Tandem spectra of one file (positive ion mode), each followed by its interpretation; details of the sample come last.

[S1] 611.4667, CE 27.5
strong (>30%): 67.0550 [C5H7+] 81.0705 [C6H9+] 611.4665 [C39H63O5+ precursor]
medium (5-30%): 55.0550 [C4H7+] 69.0706 [C5H9+] 79.0549 [C6H7+] 91.0548 [C7H7+] 93.0704 [C7H9+] 95.0860 [C7H11+] 105.0702 [C8H9+] 107.0859 [C8H11+] 109.1014 [C8H13+] 119.0858 [C9H11+] 121.1014 [C9H13+] 131.0856 [C10H11+] 133.1013 [C10H13+] 145.1011 [C11H13+] 147.1170 [C11H15+] 159.1169 [C12H15+] 173.1327 [C13H17+] 259.2055 [C18H27O+] 335.2578 [C21H35O3+]
Annotation: Ion formula C39H63O5+; adduct and structure open. Estimated probability 0.99.

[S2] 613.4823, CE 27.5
strong (>30%): 67.0551 [C5H7+] 81.0706 [C6H9+] 95.0861 [C7H11+] 613.4825 [C39H65O5+ precursor]
medium (5-30%): 55.0551 [C4H7+] 69.0707 [C5H9+] 79.0549 [C6H7+] 91.0549 [C7H7+] 93.0705 [C7H9+] 105.0704 [C8H9+] 107.0859 [C8H11+] 109.1015 [C8H13+] 119.0858 [C9H11+] 121.1015 [C9H13+] 131.0857 [C10H11+] 133.1013 [C10H13+] 135.1169 [C10H15+] 145.1013 [C11H13+] 147.1168 [C11H15+] 159.1169 [C12H15+] 335.2579 [C21H35O3+] 595.4724 [C39H63O4+ loss of H2O]
Annotation: Likely formula C39H64O5 ([M+H]+, ion C39H65O5+). Estimated probability 0.98.

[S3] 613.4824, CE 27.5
strong (>30%): 67.0551 [C5H7+] 81.0705 [C6H9+] 93.0705 [C7H9+] 95.0861 [C7H11+] 613.4825 [C39H65O5+ precursor]
medium (5-30%): 55.0551 [C4H7+] 69.0707 [C5H9+] 79.0549 [C6H7+] 91.0548 [C7H7+] 105.0703 [C8H9+] 107.0860 [C8H11+] 109.1015 [C8H13+] 119.0858 [C9H11+] 121.1015 [C9H13+] 131.0857 [C10H11+] 133.1014 [C10H13+] 135.1169 [C10H15+] 145.1012 [C11H13+] 147.1169 [C11H15+] 159.1170 [C12H15+] 335.2586 [C21H35O3+] 595.4725 [C39H63O4+ loss of H2O]
Annotation: Likely formula C39H64O5 ([M+H]+, ion C39H65O5+). Estimated probability 0.98.

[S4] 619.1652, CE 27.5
strong (>30%): 299.0548 [C16H11O6+]
medium (5-30%): 181.0131 [C8H5O5+] 297.0394 [C16H9O6+] 315.0497 [C16H11O7+]
weak (<5%): 163.0390 [C9H7O3+] 273.0394 300.0584
Annotation: Ion formula probably C29H31O15+. Estimated probability 0.79.

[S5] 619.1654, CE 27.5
strong (>30%): 353.1018 [C20H17O6+] 371.1125 [C20H19O7+]
medium (5-30%): 69.0343 [C4H5O+] 81.0342 [C5H5O+] 85.0290 [C4H5O2+] 87.0083 [C3H3O3+] 97.0289 [C5H5O2+] 109.0288 [C6H5O2+] 121.0286 [C7H5O2+] 127.0392 [C6H7O3+] 206.0450 299.0550 [C16H11O6+] 335.0913 [C20H15O5+] 337.0705 [C19H13O6+]
weak (<5%): 55.0187 95.0496 99.0445 159.0289 [C6H7O5+] 201.0547 207.0653 338.0782 372.1155
Annotation: Likely formula C29H30O15 ([M+H]+, ion C29H31O15+). Estimated probability 0.99.

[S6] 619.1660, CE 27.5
strong (>30%): 353.1020 [C20H17O6+] 371.1127 [C20H19O7+]
medium (5-30%): 69.0343 [C4H5O+] 81.0343 [C5H5O+] 85.0291 [C4H5O2+] 87.0083 [C3H3O3+] 97.0290 [C5H5O2+] 109.0289 [C6H5O2+] 121.0288 [C7H5O2+] 127.0393 [C6H7O3+] 206.0450 299.0552 [C16H11O6+] 335.0918 [C20H15O5+] 337.0706 [C19H13O6+]
weak (<5%): 70.0659 95.0497 [C6H7O+] 99.0445 [C5H7O2+] 105.0187 159.0292 [C6H7O5+] 178.0500 207.0488 338.0782
Annotation: Likely formula C29H30O15 ([M+H]+, ion C29H31O15+). Estimated probability 0.99.

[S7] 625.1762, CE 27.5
strong (>30%): 313.0705 [C17H13O6+] 343.0812 [C18H15O7+] 367.0811 [C20H15O7+] 445.1130 [C22H21O10+] 463.1234 [C22H23O11+]
medium (5-30%): 85.0291 [C4H5O2+] 165.0181 [C8H5O4+] 296.0680 298.0472 [C16H10O6+•] 300.0629 301.0707 [C16H13O6+] 314.0775 324.0630 [C18H12O6+•] 325.0711 [C18H13O6+] 328.0577 [C17H12O7+•] 339.0863 [C19H15O6+] 353.1020 [C20H17O6+] 379.0815 391.0809 397.0919 [C21H17O8+] 409.0919 427.1027 [C22H19O9+]
Annotation: Ion formula C28H33O16+; adduct and structure open. Estimated probability 1.00.

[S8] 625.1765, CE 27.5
strong (>30%): 301.0706 [C16H13O6+] 313.0706 [C17H13O6+] 343.0813 [C18H15O7+] 463.1235 [C22H23O11+]
medium (5-30%): 69.0343 [C4H5O+] 85.0291 [C4H5O2+] 151.0391 [C8H7O3+] 286.0470 298.0471 300.0628 314.0782 [C17H14O6+•] 325.0706 [C18H13O6+] 327.0865 [C18H15O6+] 328.0577 [C17H12O7+•] 353.1024 [C20H17O6+] 367.0812 [C20H15O7+] 397.0922 [C21H17O8+] 409.0920 427.1024 [C22H19O9+] 445.1131 [C22H21O10+] 505.1340 [C24H25O12+] 625.1739 [C28H33O16+ precursor]
Annotation: Ion formula C28H33O16+; adduct and structure open. Estimated probability 1.00.

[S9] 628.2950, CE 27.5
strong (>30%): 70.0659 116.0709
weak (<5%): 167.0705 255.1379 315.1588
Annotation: Unknown.

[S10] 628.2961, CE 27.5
strong (>30%): 119.0495 [C8H7O+] 175.0392 [C10H7O3+] 207.0654 [C11H11O4+]
medium (5-30%): 69.0342 [C4H5O+] 70.0660 72.0816 81.0342 [C5H5O+] 81.0705 [C6H9+] 85.0289 [C4H5O2+] 91.0548 [C7H7+] 93.0704 [C7H9+] 95.0860 [C7H11+] 105.0703 [C8H9+] 109.0290 [C6H5O2+] 116.0710 127.0391 [C6H7O3+] 147.0441 [C9H7O2+] 207.1376 [C13H19O2+] 271.0600 [C15H11O5+] 369.1178 [C17H21O9+]
weak (<5%): 105.0338 [C7H5O+] 147.1169 [C11H15+]
Annotation: Ion formula C30H46NO13+; adduct and structure open. Estimated probability 1.00.

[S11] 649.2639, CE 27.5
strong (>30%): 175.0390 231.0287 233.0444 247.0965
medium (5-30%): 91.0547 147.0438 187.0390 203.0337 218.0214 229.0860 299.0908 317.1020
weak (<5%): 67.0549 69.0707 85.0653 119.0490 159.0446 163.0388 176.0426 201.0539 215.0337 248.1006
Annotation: Not annotated.

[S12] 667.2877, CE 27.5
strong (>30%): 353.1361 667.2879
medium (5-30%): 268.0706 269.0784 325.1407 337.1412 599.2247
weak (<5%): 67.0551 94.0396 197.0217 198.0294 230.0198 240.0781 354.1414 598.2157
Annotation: Unassigned.

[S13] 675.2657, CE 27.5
strong (>30%): 472.1497 [C26H22N3O6+] 518.1923 [C28H28N3O7+] 625.2292 [C34H33N4O8+ loss of CH6O2]
medium (5-30%): 108.0812 [C7H10N+] 110.0968 [C7H12N+] 120.0810 [C8H10N+] 138.0914 [C8H12NO+] 166.0865 [C9H12NO2+] 249.1024 [C16H13N2O+] 277.0972 [C17H13N2O2+] 279.1125 [C17H15N2O2+] 307.1075 [C18H15N2O3+] 319.1074 [C19H15N2O3+] 339.1353 [C19H19N2O4+] 365.1130 [C20H17N2O5+] 398.1502 [C24H20N3O3+] 426.1447 [C25H20N3O4+] 454.1399 [C26H20N3O5+] 492.1729 519.1995 [C25H31N2O10+] 536.2029 [C28H30N3O8+] 657.2556 [C35H37N4O9+ loss of H2O]
Annotation: Likely formula C35H38N4O10 ([M+H]+, ion C35H39N4O10+). Estimated probability 0.94.

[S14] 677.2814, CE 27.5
strong (>30%): 204.0658 [C11H10NO3+] 325.1185 [C18H17N2O4+] 474.1666 [C26H24N3O6+] 627.2454 [C34H35N4O8+ loss of CH6O2]
medium (5-30%): 108.0812 [C7H10N+] 110.0968 [C7H12N+] 124.0760 [C7H10NO+] 136.0760 [C8H10NO+] 138.0914 [C8H12NO+] 166.0866 [C9H12NO2+] 172.0395 [C10H6NO2+] 190.0499 [C10H8NO3+] 243.1128 [C14H15N2O2+] 285.1234 [C16H17N2O3+] 303.1340 [C16H19N2O4+] 357.1449 [C19H21N2O5+] 386.1497 [C23H20N3O3+] 414.1451 [C24H20N3O4+] 415.1530 [C24H21N3O4+•] 432.1556 [C24H22N3O5+] 462.1660 [C25H24N3O6+] 609.2341 [C34H33N4O7+ loss of CH8O3]
Annotation: Likely formula C35H40N4O10 ([M+H]+, ion C35H41N4O10+). Estimated probability 0.98.

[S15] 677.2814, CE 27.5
strong (>30%): 204.0658 [C11H10NO3+] 325.1185 [C18H17N2O4+] 474.1666 [C26H24N3O6+] 627.2454 [C34H35N4O8+ loss of CH6O2]
medium (5-30%): 108.0812 [C7H10N+] 110.0968 [C7H12N+] 124.0760 [C7H10NO+] 136.0760 [C8H10NO+] 138.0914 [C8H12NO+] 166.0866 [C9H12NO2+] 172.0395 [C10H6NO2+] 190.0499 [C10H8NO3+] 243.1128 [C14H15N2O2+] 285.1234 [C16H17N2O3+] 303.1340 [C16H19N2O4+] 357.1449 [C19H21N2O5+] 386.1497 [C23H20N3O3+] 414.1451 [C24H20N3O4+] 415.1530 [C24H21N3O4+•] 432.1556 [C24H22N3O5+] 462.1660 [C25H24N3O6+] 609.2341 [C34H33N4O7+ loss of CH8O3]
Annotation: Likely formula C35H40N4O10 ([M+H]+, ion C35H41N4O10+). Estimated probability 0.98.

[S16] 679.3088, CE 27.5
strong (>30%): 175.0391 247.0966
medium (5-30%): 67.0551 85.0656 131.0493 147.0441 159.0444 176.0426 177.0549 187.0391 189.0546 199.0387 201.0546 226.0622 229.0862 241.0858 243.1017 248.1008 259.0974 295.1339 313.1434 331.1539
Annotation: Unknown.

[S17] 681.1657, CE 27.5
strong (>30%): 283.0600 [C16H11O5+] 313.0705 [C17H13O6+]
medium (5-30%): 69.0343 [C4H5O+] 81.0342 [C5H5O+] 85.0291 [C4H5O2+] 109.0288 [C6H5O2+] 121.0288 [C7H5O2+] 127.0391 [C6H7O3+] 162.0551 267.0655 [C16H11O4+] 271.0602 [C15H11O5+] 284.0677 295.0602 [C17H11O5+] 309.0754 [C18H13O5+] 323.0912 [C19H15O5+] 337.0705 [C19H13O6+] 349.0710 [C20H13O6+] 367.0809 [C20H15O7+] 379.0813 [C21H15O7+] 397.0923 [C21H17O8+] 415.1024 [C21H19O9+] 433.1133 [C21H21O10+]
Annotation: Likely formula C30H32O18 ([M+H]+, ion C30H33O18+). Likely class: Flavonoids. Estimated probability 0.98.
Chance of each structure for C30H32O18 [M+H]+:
  O=C(O)CC(=O)OCC1OC(OC2C(c3c(O)cc(O)c4c(=O)cc(-c5ccc(O)cc5)oc34)OC(CO)C(O)C2O)C(O)C(O)C1O (in silico), p=9%
  O=C(O)CC(=O)OCC1OC(c2c(O)cc(O)c3c(=O)cc(-c4ccc(O)cc4)oc23)C(OC2OC(CO)C(O)C(O)C2O)C(O)C1O, p=6%
  other, p=85%

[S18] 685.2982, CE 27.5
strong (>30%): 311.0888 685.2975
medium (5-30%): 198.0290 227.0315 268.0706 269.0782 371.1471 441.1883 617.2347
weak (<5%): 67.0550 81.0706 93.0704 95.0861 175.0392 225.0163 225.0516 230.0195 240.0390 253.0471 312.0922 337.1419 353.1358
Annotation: Unassigned.

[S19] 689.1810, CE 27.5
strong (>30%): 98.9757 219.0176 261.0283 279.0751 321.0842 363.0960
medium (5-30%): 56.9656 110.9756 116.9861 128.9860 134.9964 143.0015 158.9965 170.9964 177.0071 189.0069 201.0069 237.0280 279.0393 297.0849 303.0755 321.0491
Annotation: No annotation.

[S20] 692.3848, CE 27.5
strong (>30%): 55.0551 [C4H7+] 67.0551 [C5H7+] 79.0550 [C6H7+] 81.0705 [C6H9+] 93.0704 [C7H9+] 107.0860 [C8H11+] 109.1016 [C8H13+] 229.1435 [C12H21O4+] 269.1748 [C15H25O4+] 423.2740 [C24H39O6+] 495.2956 [C27H43O8+] 513.3060 [C27H45O9+]
medium (5-30%): 57.0343 [C3H5O+] 69.0707 [C5H9+] 83.0862 [C6H11+] 85.0292 [C4H5O2+] 91.0548 [C7H7+] 95.0861 [C7H11+] 133.1014 [C10H13+] 149.1324 [C11H17+] 173.1173 [C9H17O3+] 301.1646 [C15H25O6+]
Annotation: Likely formula C33H54O14 ([M+NH4]+, ion C33H58NO14+). Estimated probability 0.95.

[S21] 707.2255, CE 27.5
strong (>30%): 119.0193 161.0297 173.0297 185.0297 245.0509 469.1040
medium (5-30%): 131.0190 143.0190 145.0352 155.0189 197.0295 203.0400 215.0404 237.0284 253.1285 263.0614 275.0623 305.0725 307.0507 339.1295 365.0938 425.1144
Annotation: Not annotated.

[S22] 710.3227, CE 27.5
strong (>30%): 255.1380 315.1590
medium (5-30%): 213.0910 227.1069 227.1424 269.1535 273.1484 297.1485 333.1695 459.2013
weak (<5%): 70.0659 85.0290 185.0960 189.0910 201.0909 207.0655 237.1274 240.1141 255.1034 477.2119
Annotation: No annotation.

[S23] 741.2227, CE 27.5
strong (>30%): 271.0601 [C15H11O5+]
medium (5-30%): 433.1131 [C21H21O10+] 595.1658 [C27H31O15+]
weak (<5%): 71.0499 85.0291 [C4H5O2+]
Annotation: Likely formula C33H40O19 ([M+H]+, ion C33H41O19+). Estimated probability 0.97.

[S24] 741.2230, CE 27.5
strong (>30%): 271.0601 [C15H11O5+]
medium (5-30%): 433.1131 [C21H21O10+]
weak (<5%): 153.0183 272.0634
Annotation: Ion formula C33H41O19+; adduct and structure open. Estimated probability 1.00.
Chance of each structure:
  Pelargonidin 3-robinobioside-5-glucoside, CC1OC(OCC2OC(Oc3cc4c(OC5OC(CO)C(O)C(O)C5O)cc(O)cc4[o+]c3-c3ccc(O)cc3)C(O)C(O)C2O)C(O)C(O)C1O as [M]+, p=15%
  CC1OC(OC2C(Oc3cc(O)c4c(=O)cc(-c5ccc(OC6OC(CO)C(O)C(O)C6O)cc5)oc4c3)OC(CO)C(O)C2O)C(O)C(O)C1O as [M+H]+, p=6%
  CC1OC(OCC2OC(Oc3cc4c(O)cc(OC5OC(CO)C(O)C(O)C5O)cc4[o+]c3-c3ccc(O)cc3)C(O)C(O)C2O)C(O)C(O)C1O as [M]+, p=3%
  other, p=76%

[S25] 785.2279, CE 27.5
strong (>30%): 207.0651 [C11H11O4+] 271.0599 [C15H11O5+]
medium (5-30%): 91.0547 [C7H7+] 119.0493 [C8H7O+] 147.0440 [C9H7O2+] 153.0182 [C7H5O4+] 175.0389 [C10H7O3+] 353.1228 [C17H21O8+]
weak (<5%): 272.0633
Annotation: Ion formula C38H41O18+; adduct and structure open. Likely class: Flavonoids. Estimated probability 1.00.

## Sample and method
Species named by the depositors: Citrus trifoliata
Acquired on: Q Exactive
Title: Reference metabolome of Citrus trifoliata, several tissues, redundant spectra removed
